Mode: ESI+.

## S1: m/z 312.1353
trace, ≤ 5 %: m/z 57.0693 [C4H9+], 80.9484, 81.0722, 106.0778, 116.0496, 119.0855, 147.1134, 166.0783, 188.0718 [C11H10NO2+ (loss of C6H8N2O)], 194.0709, 195.0798, 209.0850, 210.0984, 211.0784
minor, 5–25 %: m/z 72.0806 [C4H10N+], 74.0608 [C3H8NO+], 141.0509, 159.0670, 168.0640, 185.0688, 186.0747, 195.0552 [C12H7N2O+ (loss of C5H11NO2)], 267.1304, 296.2013, 296.3298
major, 25–60 %: m/z 140.0502 [C10H6N+ (loss of C7H12N2O3)], 266.1298 [C16H16N3O+ (loss of CH2O2)]
dominant, > 60 %: m/z 167.0611 [C11H7N2+ (loss of C6H11NO3)]
What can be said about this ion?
C17H18N3O3+; most likely C17H17N3O3 as [M+H]+. No structure assigned. (p = 0.95). tR 13.7 min.
Possible structures for C17H17N3O3 [M+H]+ (probability): CC(C)C(NC(=O)c1cc2c(cn1)[nH]c1ccccc12)C(=O)O 0.53; none of these 0.47

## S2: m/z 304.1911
minor, 5–25 %: m/z 55.0532, 64.0160, 90.0623, 97.9701, 104.0473, 105.0440, 118.0873 [C5H12NO2+ (loss of C13H14O)], 122.0839, 130.0655 [C9H8N+ (loss of C9H18O3)], 131.0511, 132.0451 [C8H6NO+ (loss of C10H20O2)], 145.0493, 150.0363, 155.0727 [C11H9N+•], 156.0809 [C11H10N+ (loss of C7H16O3)], 158.0600 [C10H8NO+ (loss of C8H18O2)], 159.0678 [C10H9NO+•], 160.0711, 168.9814, 181.9877, 183.0704, 184.0769, 186.0536, 198.0908, 254.1552 [C17H20NO+ (loss of CH6O2)], 287.1972
major, 25–60 %: m/z 172.0758 [C11H10NO+ (loss of C7H16O2)]
dominant, > 60 %: m/z 286.1797 [C18H24NO2+ (loss of H2O)]
What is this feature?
The ion is C18H26NO3+. (p = 0.95). tR 13.7 min.

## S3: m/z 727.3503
trace, ≤ 5 %: m/z 132.9855, 194.0748 [C6H10F2N3O2+], 235.1317, 318.1019, 380.8768, 396.7964, 499.2152
minor, 5–25 %: m/z 70.0641, 84.0810 [C5H10N+], 86.0957 [C5H12N+], 116.0713 [C5H10NO2+], 156.9516, 175.0358, 183.1482, 212.1495, 229.1075, 229.1554 [C11H21N2O3+], 233.0843, 257.1034 [C13H13N4O2+], 262.0799, 374.1636, 376.1656, 402.1573, 403.1610, 428.0360
major, 25–60 %: m/z 211.1438, 326.2086
dominant, > 60 %: m/z 261.0769 [C15H9N4O+]
Annotation?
C39H45F2N8O4+ fits the precursor and fragments; [M+H]+ of C39H44F2N8O4. Structure not assigned. tR 13.8 min.

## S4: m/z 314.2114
trace, ≤ 5 %: m/z 117.0576, 132.0468, 144.9357, 159.0335, 162.0586, 166.0603, 184.0764 [C12H10NO+ (loss of C8H18O)], 199.9830, 204.9106, 211.1015, 296.3467, 298.3404
minor, 5–25 %: m/z 72.0798, 83.0839, 130.0655 [C9H8N+ (loss of C11H20O2)], 131.0731 [C9H9N+•], 142.0763, 144.0432, 155.1462, 173.0797, 210.0939, 296.2024 [C20H26NO+ (loss of H2O)], 296.3275, 297.2134
major, 25–60 %: m/z 159.0665, 160.0765 [C10H10NO+ (loss of C10H18O)], 172.0766 [C11H10NO+ (loss of C9H18O)]
dominant, > 60 %: m/z 314.2122 [precursor]
Best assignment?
C20H28NO2+; most likely C20H27NO2 as [M+H]+. No structure assigned. Class: Quinolines and derivatives. (p = 0.96). tR 13.9 min.

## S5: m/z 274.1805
trace, ≤ 5 %: m/z 57.0692, 71.0798, 89.0373, 92.0496 [C6H6N+ (loss of C11H18O2)], 116.0496 [C8H6N+ (loss of C9H18O2)], 117.0372, 118.0657 [C8H8N+ (loss of C9H16O2)], 120.0450 [C7H6NO+ (loss of C10H18O)], 131.0741, 145.0533, 146.0613, 147.0673, 160.0720, 162.0567, 163.0608, 168.0793, 173.0804, 187.0959, 188.0708 [C11H10NO2+ (loss of C6H14)], 214.1256, 257.1695
minor, 5–25 %: m/z 130.0658 [C9H8N+ (loss of C8H16O2)], 144.0452 [C9H6NO+ (loss of C8H18O)], 158.0604 [C10H8NO+ (loss of C7H16O)], 172.0756 [C11H10NO+ (loss of C6H14O)], 186.0912 [C12H12NO+ (loss of C5H12O)]
major, 25–60 %: m/z 159.0684 [C10H9NO+•]
dominant, > 60 %: m/z 274.1807 [precursor]
What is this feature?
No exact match. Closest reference: 2-Nonylquinolin-4(1h)-One, CCCCCCCCCc1cc(=O)c2ccccc2[nH]1 ([M+H]+ 272.2009), shifted by +1.9793 (+O -CH2). Formula C17H23NO2, [M+H]+. Treat the relationship as a lead only. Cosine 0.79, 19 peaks. tR 13.9 min.

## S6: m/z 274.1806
trace, ≤ 5 %: m/z 57.0700, 89.0383, 116.0505 [C8H6N+ (loss of C9H18O2)], 117.0603, 120.0442 [C7H6NO+ (loss of C10H18O)], 128.0511, 131.0690, 143.0742, 144.0458, 145.0498, 146.0605 [C9H8NO+ (loss of C8H16O)], 154.0629, 160.0724, 162.0562 [C9H8NO2+ (loss of C8H16)], 170.0609, 172.0767 [C11H10NO+ (loss of C6H14O)], 173.0822, 184.0747, 187.0932, 188.0702 [C11H10NO2+ (loss of C6H14)], 200.1066 [C13H14NO+ (loss of C4H10O)], 214.1243, 256.1660
minor, 5–25 %: m/z 130.0655 [C9H8N+ (loss of C8H16O2)], 158.0608 [C10H8NO+ (loss of C7H16O)], 159.0682 [C10H9NO+•], 186.0918 [C12H12NO+ (loss of C5H12O)]
dominant, > 60 %: m/z 274.1808 [precursor]
What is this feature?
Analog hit: a known compound | CCCCCC=CCc1c(C)c(O)c2ccccc2[n+]1[O-] | [M+H]+ | delta -12.0000 | -C. Ion C17H24NO2+, neutral C17H23NO2. The link is tentative. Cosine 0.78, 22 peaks. tR 13.9 min.

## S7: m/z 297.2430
minor, 5–25 %: m/z 68.0589, 111.1188, 123.1151, 135.0794, 137.1357, 153.0900
major, 25–60 %: m/z 65.0373, 67.0548 [C5H7+], 69.0698 [C5H9+], 71.0853 [C5H11+], 73.0274, 79.0536 [C6H7+], 83.0858 [C6H11+], 91.0547 [C7H7+], 105.0463, 109.1020 [C8H13+ (loss of C10H20O3)], 111.0477, 121.0667, 131.0849 [C10H11+ (loss of C8H22O3)], 135.1191, 177.1280, 261.2220 [C18H29O+ (loss of 2 H2O)]
dominant, > 60 %: m/z 55.0536 [C4H7+], 81.0692 [C6H9+], 93.0703 [C7H9+], 95.0858 [C7H11+], 107.0857 [C8H11+ (loss of C10H22O3)], 121.1007 [C9H13+ (loss of C9H20O3)]
Annotation?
The ion is C18H33O3+. (p = 1.00). tR 14.0 min.

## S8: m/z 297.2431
minor, 5–25 %: m/z 77.0378 [C6H5+], 97.1008 [C7H13+], 105.0686, 109.1038, 111.0445 [C6H7O2+ (loss of C12H26O)], 111.1227, 119.0871, 121.1033, 139.0774, 149.0952, 181.1201, 219.2117 [C16H27+ (loss of C2H6O3)]
major, 25–60 %: m/z 55.0529, 69.0695 [C5H9+], 79.0546 [C6H7+], 80.0574, 81.0702 [C6H9+], 95.0868, 99.0452 [C5H7O2+ (loss of C13H26O)], 107.0858 [C8H11+ (loss of C10H22O3)], 131.0854 [C10H11+ (loss of C8H22O3)], 135.0815 [C9H11O+ (loss of C9H22O2)], 145.1012 [C11H13+ (loss of C7H20O3)], 147.1153, 243.2144
dominant, > 60 %: m/z 67.0536 [C5H7+], 83.0859 [C6H11+], 93.0696 [C7H9+]
What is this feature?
The ion is C18H33O3+. (p = 1.00). tR 14.0 min.

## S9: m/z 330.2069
minor, 5–25 %: m/z 56.0475, 67.0529, 71.0849 [C5H11+], 77.0383 [C6H5+], 81.0698 [C6H9+], 116.0712 [C5H10NO2+], 120.0460, 130.0672, 132.0369, 144.0455 [C9H6NO+ (loss of C11H22O2)], 157.0790, 158.0620, 162.0556 [C9H8NO2+ (loss of C11H20O)], 176.0709 [C10H10NO2+ (loss of C10H18O)], 184.0777, 208.0757, 210.0914, 222.0908, 228.1043, 248.9394, 313.2043 [C20H27NO2+•]
major, 25–60 %: m/z 74.0609 [C3H8NO+], 98.9845, 155.1413, 196.0771, 330.2072 [precursor]
dominant, > 60 %: m/z 159.0688 [C10H9NO+•], 312.1958 [C20H26NO2+ (loss of H2O)]
Annotation?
The ion is C20H28NO3+. (p = 0.96). tR 14.1 min.

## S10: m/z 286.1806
trace, ≤ 5 %: m/z 55.0532, 69.0689, 116.0511, 120.0446 [C7H6NO+ (loss of C11H18O)], 146.0600 [C9H8NO+ (loss of C9H16O)], 155.0609, 160.0724, 162.0558 [C9H8NO2+ (loss of C9H16)], 171.0686, 173.0817, 174.0554 [C10H8NO2+ (loss of C8H16)], 175.0639 [C10H9NO2+•], 183.0667, 184.0760 [C12H10NO+ (loss of C6H14O)], 185.0828, 188.0703 [C11H10NO2+ (loss of C7H14)], 197.0789, 202.0867 [C12H12NO2+ (loss of C6H12)], 216.0999, 268.1709 [C18H22NO+ (loss of H2O)]
minor, 5–25 %: m/z 130.0655 [C9H8N+ (loss of C9H16O2)], 144.0449 [C9H6NO+ (loss of C9H18O)], 158.0602 [C10H8NO+ (loss of C8H16O)], 172.0753 [C11H10NO+ (loss of C7H14O)], 186.0909 [C12H12NO+ (loss of C6H12O)], 200.0710 [C12H10NO2+ (loss of C6H14)]
major, 25–60 %: m/z 159.0687 [C10H9NO+•]
dominant, > 60 %: m/z 286.1812 [precursor]
What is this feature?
C18H24NO2+; most likely C18H23NO2 as [M+H]+. No structure assigned. Class: Quinolines and derivatives. (p = 0.95). tR 14.1 min.
Possible structures for C18H23NO2 [M+H]+ (probability): 1-hydroxy-2-(non-1-en-1-yl)quinolin-4-one, CCCCCCCC=Cc1cc(=O)c2ccccc2n1O 0.35; CCCCCC=CCc1c(C)c(O)c2ccccc2[n+]1[O-] 0.08; none of these 0.57

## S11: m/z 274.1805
trace, ≤ 5 %: m/z 57.0691 [C4H9+], 89.0391 [C7H5+ (loss of C10H19NO2)], 91.0557, 92.0611, 116.0499 [C8H6N+ (loss of C9H18O2)], 117.0577, 120.0452 [C7H6NO+ (loss of C10H18O)], 131.0708, 144.0451 [C9H6NO+ (loss of C8H18O)], 145.0521, 160.0727, 173.0800, 175.0619, 176.0663, 184.0767, 187.0958, 256.1687
minor, 5–25 %: m/z 130.0656 [C9H8N+ (loss of C8H16O2)], 158.0605 [C10H8NO+ (loss of C7H16O)], 159.0685 [C10H9NO+•], 162.0554 [C9H8NO2+ (loss of C8H16)], 172.0762 [C11H10NO+ (loss of C6H14O)], 186.0923 [C12H12NO+ (loss of C5H12O)]
dominant, > 60 %: m/z 274.1807 [precursor]
What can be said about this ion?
C17H24NO2+; most likely C17H23NO2 as [M+H]+. No structure assigned. Class: Quinolines and derivatives. (p = 0.99). tR 14.1 min.
Possible structures for C17H23NO2 [M+H]+ (probability): 2-n-octyl-4-hydroxyquinoline N-oxide, CCCCCCCCc1cc(O)c2ccccc2[n+]1[O-] 0.23; 2-heptyl-1-methoxy-4(1H)-quinolinone, CCCCCCCc1cc(=O)c2ccccc2n1OC 0.03; none of these 0.74

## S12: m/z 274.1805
trace, ≤ 5 %: m/z 57.0700 [C4H9+], 71.0854 [C5H11+], 89.0387 [C7H5+ (loss of C10H19NO2)], 91.0544, 103.0541, 105.0314, 116.0501 [C8H6N+ (loss of C9H18O2)], 120.0445 [C7H6NO+ (loss of C10H18O)], 143.0742, 144.0444 [C9H6NO+ (loss of C8H18O)], 145.0521, 146.0597 [C9H8NO+ (loss of C8H16O)], 158.0602 [C10H8NO+ (loss of C7H16O)], 160.0711, 163.0588, 173.0823, 175.0642, 184.0756, 185.0816, 256.1716
minor, 5–25 %: m/z 130.0656 [C9H8N+ (loss of C8H16O2)], 159.0680 [C10H9NO+•], 162.0554 [C9H8NO2+ (loss of C8H16)], 172.0762 [C11H10NO+ (loss of C6H14O)], 186.0912 [C12H12NO+ (loss of C5H12O)]
dominant, > 60 %: m/z 274.1804 [precursor]
Identity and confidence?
C17H24NO2+; most likely C17H23NO2 as [M+H]+. No structure assigned. Class: Quinolines and derivatives. (p = 0.99). tR 14.1 min.
Possible structures for C17H23NO2 [M+H]+ (probability): 2-n-octyl-4-hydroxyquinoline N-oxide, CCCCCCCCc1cc(O)c2ccccc2[n+]1[O-] 0.23; 2-heptyl-1-methoxy-4(1H)-quinolinone, CCCCCCCc1cc(=O)c2ccccc2n1OC 0.03; none of these 0.74

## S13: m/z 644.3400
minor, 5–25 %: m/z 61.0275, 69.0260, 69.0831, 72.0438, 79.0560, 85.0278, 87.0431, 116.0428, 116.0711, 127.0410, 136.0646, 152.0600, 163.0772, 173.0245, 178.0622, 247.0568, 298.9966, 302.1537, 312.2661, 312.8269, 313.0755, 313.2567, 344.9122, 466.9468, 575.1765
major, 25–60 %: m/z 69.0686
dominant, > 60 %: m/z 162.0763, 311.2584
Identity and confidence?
No confident match or formula. tR 14.2 min.

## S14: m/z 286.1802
trace, ≤ 5 %: m/z 103.0547 [C8H7+ (loss of C10H17NO2)], 116.0487 [C8H6N+ (loss of C10H18O2)], 128.0621, 129.0694, 144.0434, 145.0528 [C9H7NO+•], 158.0603 [C10H8NO+ (loss of C8H16O)], 167.0740, 188.0732, 196.0777, 197.0820
minor, 5–25 %: m/z 120.0452 [C7H6NO+ (loss of C11H18O)], 130.0646 [C9H8N+ (loss of C9H16O2)], 132.0443 [C8H6NO+ (loss of C10H18O)], 146.0605 [C9H8NO+ (loss of C9H16O)], 154.0653, 155.0719, 156.0819 [C11H10N+ (loss of C7H14O2)], 159.0682 [C10H9NO+•], 160.0766 [C10H10NO+ (loss of C8H14O)], 162.0548 [C9H8NO2+ (loss of C9H16)], 172.0763 [C11H10NO+ (loss of C7H14O)], 174.0571, 183.0686 [C12H9NO+•], 184.0754 [C12H10NO+ (loss of C6H14O)], 185.0808, 198.0917 [C13H12NO+ (loss of C5H12O)]
dominant, > 60 %: m/z 286.1813 [precursor]
What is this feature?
Level 3: C18H23NO2 | [M+H]+ | CCCCCC=CCc1c(C)c(O)c2ccccc2[n+]1[O-] or isomer. tR 14.2 min.

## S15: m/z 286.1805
trace, ≤ 5 %: m/z 55.0542, 69.0683, 77.0378, 129.0689, 130.0658 [C9H8N+ (loss of C9H16O2)], 132.0447 [C8H6NO+ (loss of C10H18O)], 145.0527 [C9H7NO+•], 146.0607 [C9H8NO+ (loss of C9H16O)], 156.0817 [C11H10N+ (loss of C7H14O2)], 162.0563, 167.0728, 168.0799, 174.0553 [C10H8NO2+ (loss of C8H16)], 175.0631 [C10H9NO2+•], 185.0819, 186.0541, 196.0760, 199.0982, 212.1076 [C14H14NO+ (loss of C4H10O)]
minor, 5–25 %: m/z 144.0450 [C9H6NO+ (loss of C9H18O)], 154.0660, 158.0605 [C10H8NO+ (loss of C8H16O)], 159.0677 [C10H9NO+•], 172.0762 [C11H10NO+ (loss of C7H14O)], 183.0687 [C12H9NO+•], 184.0762 [C12H10NO+ (loss of C6H14O)], 198.0917 [C13H12NO+ (loss of C5H12O)]
dominant, > 60 %: m/z 286.1810 [precursor]
Identity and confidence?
Level 3: C18H23NO2 | [M+H]+ | CCCCCC=CCc1c(C)c(O)c2ccccc2[n+]1[O-] or isomer. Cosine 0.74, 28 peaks. tR 14.2 min.

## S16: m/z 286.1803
trace, ≤ 5 %: m/z 83.0855, 116.0499 [C8H6N+ (loss of C10H18O2)], 120.0443 [C7H6NO+ (loss of C11H18O)], 129.0701, 130.0663 [C9H8N+ (loss of C9H16O2)], 132.0447 [C8H6NO+ (loss of C10H18O)], 144.0448 [C9H6NO+ (loss of C9H18O)], 145.0525 [C9H7NO+•], 155.0739, 156.0809 [C11H10N+ (loss of C7H14O2)], 160.0742, 162.0556 [C9H8NO2+ (loss of C9H16)], 167.0731, 172.0772, 174.0558 [C10H8NO2+ (loss of C8H16)], 175.0611, 186.0555 [C11H8NO2+ (loss of C7H16)], 196.0771, 199.0976, 202.0862 [C12H12NO2+ (loss of C6H12)], 268.1700 [C18H22NO+ (loss of H2O)]
minor, 5–25 %: m/z 154.0653, 158.0600 [C10H8NO+ (loss of C8H16O)], 159.0685 [C10H9NO+•], 183.0682 [C12H9NO+•], 184.0749, 198.0923 [C13H12NO+ (loss of C5H12O)]
dominant, > 60 %: m/z 286.1807 [precursor]
What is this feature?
[M+H]+ of C18H23NO2; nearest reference CCCCCC=CCc1c(C)c(O)c2ccccc2[n+]1[O-], or a close isomer. tR 14.3 min.

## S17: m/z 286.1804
trace, ≤ 5 %: m/z 55.0535, 57.0691, 69.0696, 77.0381, 116.0500 [C8H6N+ (loss of C10H18O2)], 129.0711, 130.0663 [C9H8N+ (loss of C9H16O2)], 132.0445 [C8H6NO+ (loss of C10H18O)], 144.0452 [C9H6NO+ (loss of C9H18O)], 146.0607 [C9H8NO+ (loss of C9H16O)], 154.0647, 156.0812 [C11H10N+ (loss of C7H14O2)], 160.0747, 162.0560 [C9H8NO2+ (loss of C9H16)], 170.0602, 172.0766 [C11H10NO+ (loss of C7H14O)], 174.0556 [C10H8NO2+ (loss of C8H16)], 175.0628 [C10H9NO2+•], 185.0837 [C12H11NO+•], 188.0712 [C11H10NO2+ (loss of C7H14)], 196.0762, 212.1072 [C14H14NO+ (loss of C4H10O)]
minor, 5–25 %: m/z 158.0602 [C10H8NO+ (loss of C8H16O)], 159.0684 [C10H9NO+•], 183.0686 [C12H9NO+•], 184.0759 [C12H10NO+ (loss of C6H14O)], 198.0925 [C13H12NO+ (loss of C5H12O)]
dominant, > 60 %: m/z 286.1808 [precursor]
Identity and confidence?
[M+H]+ of C18H23NO2; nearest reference CCCCCC=CCc1c(C)c(O)c2ccccc2[n+]1[O-], or a close isomer. tR 14.3 min.

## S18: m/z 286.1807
trace, ≤ 5 %: m/z 77.0379, 116.0500 [C8H6N+ (loss of C10H18O2)], 129.0698, 132.0451 [C8H6NO+ (loss of C10H18O)], 144.0452 [C9H6NO+ (loss of C9H18O)], 145.0515 [C9H7NO+•], 146.0607 [C9H8NO+ (loss of C9H16O)], 155.0732, 156.0809 [C11H10N+ (loss of C7H14O2)], 160.0753 [C10H10NO+ (loss of C8H14O)], 162.0556 [C9H8NO2+ (loss of C9H16)], 167.0731, 172.0768 [C11H10NO+ (loss of C7H14O)], 174.0554 [C10H8NO2+ (loss of C8H16)], 175.0628 [C10H9NO2+•], 185.0825, 186.0554 [C11H8NO2+ (loss of C7H16)], 188.0713 [C11H10NO2+ (loss of C7H14)], 196.0763, 202.0878
minor, 5–25 %: m/z 130.0656 [C9H8N+ (loss of C9H16O2)], 154.0657, 158.0603 [C10H8NO+ (loss of C8H16O)], 159.0678 [C10H9NO+•], 183.0682 [C12H9NO+•], 184.0763 [C12H10NO+ (loss of C6H14O)], 198.0915 [C13H12NO+ (loss of C5H12O)]
dominant, > 60 %: m/z 286.1811 [precursor]
Best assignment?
Level 3: C18H23NO2 | [M+H]+ | CCCCCC=CCc1c(C)c(O)c2ccccc2[n+]1[O-] or isomer. tR 14.3 min.

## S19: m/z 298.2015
minor, 5–25 %: m/z 55.0545 [C4H7+], 69.0694 [C5H9+], 70.0724, 74.0226, 75.0652, 81.0690 [C6H9+], 83.0872, 85.1026, 88.9339, 95.0879, 97.1036, 98.0623, 101.0609 [C5H9O2+ (loss of C11H19NO2)], 103.0588, 109.1000, 128.0706 [C6H10NO2+ (loss of C10H18O2)], 130.0648 [C9H8N+ (loss of C7H20O4)], 156.1454, 160.0714, 172.0779, 196.0733, 197.1256
major, 25–60 %: m/z 57.0693 [C4H9+ (*CCCC)], 71.0856 [C5H11+ (*CCCCC)], 155.1433 [C10H19O+ (*C(=O)CCCCCCCCC)]
dominant, > 60 %: m/z 74.0597 [C3H8NO+], 102.0545 [C4H8NO2+ (*NC1CCOC1=O)], 197.1545 [C12H21O2+ (*C(=O)CC(=O)CCCCCCCCC)]
What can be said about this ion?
3-oxo-C12 homoserine lactone, CCCCCCCCCC(=O)CC(=O)NC1CCOC1=O; C16H27NO4, [M+H]+. No standard was run. Class: Carboxylic acids and derivatives. (p = 0.92). tR 14.4 min.
Possible structures for C16H27NO4 [M+H]+ (probability): 3-oxo-C12 homoserine lactone, CCCCCCCCCC(=O)CC(=O)NC1CCOC1=O 0.92; none of these 0.08

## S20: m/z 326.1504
trace, ≤ 5 %: m/z 71.0852 [C5H11+], 77.0041, 81.0709, 100.0205, 110.0607, 113.0387, 115.0534, 166.0525, 183.1189, 191.0686, 194.0714 [C12H8N3+ (loss of C6H12O3)], 209.0778, 212.0798, 213.0831, 219.0716, 221.0687, 299.1429
minor, 5–25 %: m/z 86.1012, 98.9838, 141.0545, 168.0644, 185.0713 [C11H9N2O+ (loss of C7H11NO2)], 195.0580, 281.1488, 326.1474 [precursor]
major, 25–60 %: m/z 140.0502 [C10H6N+ (loss of C8H14N2O3)], 280.1451 [C17H18N3O+ (loss of CH2O2)]
dominant, > 60 %: m/z 167.0608 [C11H7N2+ (loss of C7H13NO3)]
Annotation?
C18H20N3O3+; most likely C18H19N3O3 as [M+H]+. No structure assigned. (p = 0.97). tR 14.4 min.
Possible structures for C18H19N3O3 [M+H]+ (probability): CC(C)CC(NC(=O)c1cc2c(cn1)[nH]c1ccccc12)C(=O)O 0.05; CCC(C)C(NC(=O)c1cc2c(cn1)[nH]c1ccccc12)C(=O)O 0.05; none of these 0.90

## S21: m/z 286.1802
trace, ≤ 5 %: m/z 55.0537, 128.0624, 129.0702, 130.0657 [C9H8N+ (loss of C9H16O2)], 132.0445 [C8H6NO+ (loss of C10H18O)], 144.0447 [C9H6NO+ (loss of C9H18O)], 145.0522 [C9H7NO+•], 155.0719, 158.0605 [C10H8NO+ (loss of C8H16O)], 160.0754 [C10H10NO+ (loss of C8H14O)], 162.0554 [C9H8NO2+ (loss of C9H16)], 167.0730, 172.0762 [C11H10NO+ (loss of C7H14O)], 174.0558 [C10H8NO2+ (loss of C8H16)], 185.0820, 186.0555 [C11H8NO2+ (loss of C7H16)], 196.0759, 199.0966, 212.1067 [C14H14NO+ (loss of C4H10O)], 226.1230 [C15H16NO+ (loss of C3H8O)], 240.1382 [C16H18NO+ (loss of C2H6O)]
minor, 5–25 %: m/z 154.0653, 156.0808 [C11H10N+ (loss of C7H14O2)], 159.0679 [C10H9NO+•], 183.0681 [C12H9NO+•], 184.0757 [C12H10NO+ (loss of C6H14O)], 198.0916 [C13H12NO+ (loss of C5H12O)]
dominant, > 60 %: m/z 286.1807 [precursor]
What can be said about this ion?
C18H23NO2, [M+H]+: CCCCCC=CCc1c(C)c(O)c2ccccc2[n+]1[O-] or an isomer (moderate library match). tR 14.5 min.

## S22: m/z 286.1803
trace, ≤ 5 %: m/z 55.0539, 128.0622, 129.0701, 130.0656 [C9H8N+ (loss of C9H16O2)], 144.0448 [C9H6NO+ (loss of C9H18O)], 145.0526 [C9H7NO+•], 146.0598 [C9H8NO+ (loss of C9H16O)], 155.0722, 158.0601 [C10H8NO+ (loss of C8H16O)], 160.0753 [C10H10NO+ (loss of C8H14O)], 162.0553 [C9H8NO2+ (loss of C9H16)], 167.0732, 172.0760 [C11H10NO+ (loss of C7H14O)], 174.0552 [C10H8NO2+ (loss of C8H16)], 185.0822, 186.0556 [C11H8NO2+ (loss of C7H16)], 196.0761, 199.0970, 212.1071 [C14H14NO+ (loss of C4H10O)], 226.1232 [C15H16NO+ (loss of C3H8O)], 240.1391 [C16H18NO+ (loss of C2H6O)]
minor, 5–25 %: m/z 154.0652, 156.0811 [C11H10N+ (loss of C7H14O2)], 159.0679 [C10H9NO+•], 183.0681 [C12H9NO+•], 184.0757 [C12H10NO+ (loss of C6H14O)], 198.0915 [C13H12NO+ (loss of C5H12O)]
dominant, > 60 %: m/z 286.1809 [precursor]
What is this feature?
Level 3: C18H23NO2 | [M+H]+ | CCCCCC=CCc1c(C)c(O)c2ccccc2[n+]1[O-] or isomer. tR 14.5 min.

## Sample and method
Organism or sample type: Pseudomonas aeruginosa
MS platform: timsTOF Pro
Method: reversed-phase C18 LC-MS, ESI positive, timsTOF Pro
Medium: LB medium
Material: bacterial cell pellet
Time: grown to OD600 about 2
Strain: isolate MHH16563
Extract: methanol
Dataset: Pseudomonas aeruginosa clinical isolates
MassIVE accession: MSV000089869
